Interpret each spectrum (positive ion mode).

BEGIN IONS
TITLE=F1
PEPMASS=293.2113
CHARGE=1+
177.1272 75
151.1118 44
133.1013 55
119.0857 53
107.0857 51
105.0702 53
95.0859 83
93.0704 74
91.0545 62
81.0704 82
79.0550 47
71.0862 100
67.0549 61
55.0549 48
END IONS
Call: FA 18:3;O2, C18H30O4, [M+H-H2O]+ (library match). The places of the oxygens and of any double bond are not determined. Observed at 5.7 min.

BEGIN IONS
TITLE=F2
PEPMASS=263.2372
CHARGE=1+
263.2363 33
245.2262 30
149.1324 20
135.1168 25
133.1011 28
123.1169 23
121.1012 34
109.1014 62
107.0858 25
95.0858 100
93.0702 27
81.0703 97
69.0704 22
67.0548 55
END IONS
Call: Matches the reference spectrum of FA 18:2: C18H32O2, ion [M+H-H2O]+. Observed at 5.8 min.

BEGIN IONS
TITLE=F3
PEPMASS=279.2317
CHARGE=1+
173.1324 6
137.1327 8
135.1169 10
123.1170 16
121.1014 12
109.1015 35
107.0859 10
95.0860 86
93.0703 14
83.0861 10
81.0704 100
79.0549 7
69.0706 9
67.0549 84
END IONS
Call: FA 18:3, C18H30O2, [M+H]+ (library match). Observed at 5.8 min.

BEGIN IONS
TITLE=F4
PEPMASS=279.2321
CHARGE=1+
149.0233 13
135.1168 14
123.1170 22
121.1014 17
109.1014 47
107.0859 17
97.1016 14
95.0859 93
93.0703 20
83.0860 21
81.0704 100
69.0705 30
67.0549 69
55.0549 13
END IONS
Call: FA 18:2;O, C18H32O3, [M+H-H2O]+ (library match). Observed at 5.5 min.

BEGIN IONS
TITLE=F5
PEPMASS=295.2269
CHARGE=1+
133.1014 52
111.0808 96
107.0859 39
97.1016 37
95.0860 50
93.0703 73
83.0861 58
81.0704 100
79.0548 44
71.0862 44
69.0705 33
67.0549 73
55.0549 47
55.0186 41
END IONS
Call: [M+H]+ of FA 18:3;O, C18H30O3; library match, given at the level the spectrum supports. The places of the oxygens and of any double bond are not determined. Observed at 5.8 min.

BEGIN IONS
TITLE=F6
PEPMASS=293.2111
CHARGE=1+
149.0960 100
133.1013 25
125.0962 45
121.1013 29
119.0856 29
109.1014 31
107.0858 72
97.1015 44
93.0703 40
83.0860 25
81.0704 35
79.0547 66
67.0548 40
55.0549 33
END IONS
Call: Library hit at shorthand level: FA 18:3;O2 | C18H30O4 | [M+H-H2O]+. Observed at 5.6 min.

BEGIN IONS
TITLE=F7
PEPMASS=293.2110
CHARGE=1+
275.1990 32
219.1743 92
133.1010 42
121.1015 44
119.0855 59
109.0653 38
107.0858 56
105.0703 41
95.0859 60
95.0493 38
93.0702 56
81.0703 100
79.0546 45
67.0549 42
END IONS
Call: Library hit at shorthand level: FA 18:3;O2 | C18H30O4 | [M+H-H2O]+. The places of the oxygens and of any double bond are not determined. Observed at 5.5 min.

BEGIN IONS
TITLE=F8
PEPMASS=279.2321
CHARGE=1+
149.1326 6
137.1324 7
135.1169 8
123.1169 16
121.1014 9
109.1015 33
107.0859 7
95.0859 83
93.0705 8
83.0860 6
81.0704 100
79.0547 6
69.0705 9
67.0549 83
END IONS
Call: C18H30O2, seen as [M+H]+: FA 18:3. Observed at 5.7 min.

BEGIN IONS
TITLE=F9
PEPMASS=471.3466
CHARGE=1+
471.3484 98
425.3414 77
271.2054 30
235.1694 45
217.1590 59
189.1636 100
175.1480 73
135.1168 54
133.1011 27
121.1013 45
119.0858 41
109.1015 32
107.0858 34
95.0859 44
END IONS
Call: Level 3: C30H46O4 | [M+H]+ | enoxolone or isomer | CC1(C(=O)O)CCC2(C)CCC3(C)C(=CC(=O)C4C5(C)CCC(O)C(C)(C)C5CCC43C)C2C1 The spectrum does not separate it from CC1(C(=O)O)CCC2(C)CCC3(C)C(=C2C1)CC(=O)C1C2(C)CCC(O)C(C)(C)C2CCC13C. Observed at 5.7 min.

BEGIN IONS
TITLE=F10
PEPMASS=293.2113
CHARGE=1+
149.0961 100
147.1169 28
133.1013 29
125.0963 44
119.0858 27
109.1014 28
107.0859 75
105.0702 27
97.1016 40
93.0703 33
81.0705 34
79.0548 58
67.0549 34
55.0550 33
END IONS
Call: Lipid FA 18:3;O2 (C18H30O4, [M+H-H2O]+), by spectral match. Observed at 5.5 min.

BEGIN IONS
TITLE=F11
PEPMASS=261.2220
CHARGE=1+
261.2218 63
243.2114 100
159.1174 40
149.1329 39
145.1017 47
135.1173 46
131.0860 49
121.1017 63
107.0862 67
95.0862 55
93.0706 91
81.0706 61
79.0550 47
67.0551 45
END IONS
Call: Lipid FA 18:3 (C18H30O2, [M+H-H2O]+), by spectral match. Observed at 5.7 min.

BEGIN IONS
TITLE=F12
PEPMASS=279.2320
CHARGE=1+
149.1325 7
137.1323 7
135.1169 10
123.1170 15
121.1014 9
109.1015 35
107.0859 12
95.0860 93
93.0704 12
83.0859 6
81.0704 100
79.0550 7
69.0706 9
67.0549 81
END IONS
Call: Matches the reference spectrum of FA 18:3: C18H30O2, ion [M+H]+. Double-bond position and branching are not determined. Observed at 5.8 min.

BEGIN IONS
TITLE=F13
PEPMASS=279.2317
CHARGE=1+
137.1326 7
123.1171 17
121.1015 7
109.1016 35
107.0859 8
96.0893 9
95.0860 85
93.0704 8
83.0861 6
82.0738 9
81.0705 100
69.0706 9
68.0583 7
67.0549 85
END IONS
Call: FA 18:2;O, C18H32O3, [M+H-H2O]+ (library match). Observed at 5.6 min.

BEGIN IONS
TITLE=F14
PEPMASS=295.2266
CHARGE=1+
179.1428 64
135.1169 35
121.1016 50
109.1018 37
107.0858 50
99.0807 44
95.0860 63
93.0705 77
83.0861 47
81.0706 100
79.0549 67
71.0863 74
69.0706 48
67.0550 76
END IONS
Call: C18H30O3, seen as [M+H]+: FA 18:3;O. The places of the oxygens and of any double bond are not determined. Observed at 5.9 min.

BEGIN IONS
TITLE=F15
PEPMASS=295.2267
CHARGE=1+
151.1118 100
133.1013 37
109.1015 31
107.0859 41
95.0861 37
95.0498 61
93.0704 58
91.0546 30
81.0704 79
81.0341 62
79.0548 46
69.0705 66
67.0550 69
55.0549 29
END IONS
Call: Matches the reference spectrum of FA 18:3;O: C18H30O3, ion [M+H]+. Observed at 6.0 min.

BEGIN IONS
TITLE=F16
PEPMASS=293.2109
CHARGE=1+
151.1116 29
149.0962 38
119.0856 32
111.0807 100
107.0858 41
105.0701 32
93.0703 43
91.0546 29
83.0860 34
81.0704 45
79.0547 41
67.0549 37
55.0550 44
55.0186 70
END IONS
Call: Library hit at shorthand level: FA 18:3;O2 | C18H30O4 | [M+H-H2O]+. Only the carbons, unsaturation and extra oxygens of the chain are known. Observed at 5.6 min.

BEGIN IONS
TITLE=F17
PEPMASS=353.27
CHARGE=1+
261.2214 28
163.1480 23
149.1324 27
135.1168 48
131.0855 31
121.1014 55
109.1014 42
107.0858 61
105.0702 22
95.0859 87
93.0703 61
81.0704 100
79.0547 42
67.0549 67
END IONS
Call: C21H36O4, seen as [M+H]+: MG 18:3. Observed at 5.5 min.

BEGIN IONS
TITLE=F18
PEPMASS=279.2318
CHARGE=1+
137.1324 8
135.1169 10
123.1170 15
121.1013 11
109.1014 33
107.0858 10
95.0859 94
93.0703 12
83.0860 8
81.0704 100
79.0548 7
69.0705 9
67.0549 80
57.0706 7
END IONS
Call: C18H30O2, seen as [M+H]+: FA 18:3. Double-bond position and branching are not determined. Observed at 5.6 min.

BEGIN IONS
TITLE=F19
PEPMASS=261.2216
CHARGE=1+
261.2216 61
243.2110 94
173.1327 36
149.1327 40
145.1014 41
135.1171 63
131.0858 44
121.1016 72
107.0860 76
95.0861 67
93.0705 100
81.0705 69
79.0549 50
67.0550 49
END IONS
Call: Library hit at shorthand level: FA 18:3 | C18H30O2 | [M+H-H2O]+. Observed at 5.6 min.

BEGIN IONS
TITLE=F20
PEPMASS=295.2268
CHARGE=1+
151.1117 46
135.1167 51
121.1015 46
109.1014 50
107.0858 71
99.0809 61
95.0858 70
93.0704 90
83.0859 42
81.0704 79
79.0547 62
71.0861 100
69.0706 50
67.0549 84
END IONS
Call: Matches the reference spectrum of FA 18:3;O: C18H30O3, ion [M+H]+. The places of the oxygens and of any double bond are not determined. Observed at 5.9 min.

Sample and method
Organism: Euphorbiaceae
Acquired on: Q-Exactive Plus
Preparation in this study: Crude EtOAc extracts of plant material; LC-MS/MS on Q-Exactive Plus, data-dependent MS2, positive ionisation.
Method: Q-Exactive Plus, ddMS2, positive mode
Extract: ethyl acetate
Material: plant crude extract
Setting: New Caledonia
Project: New Caledonian Euphorbiaceae part2
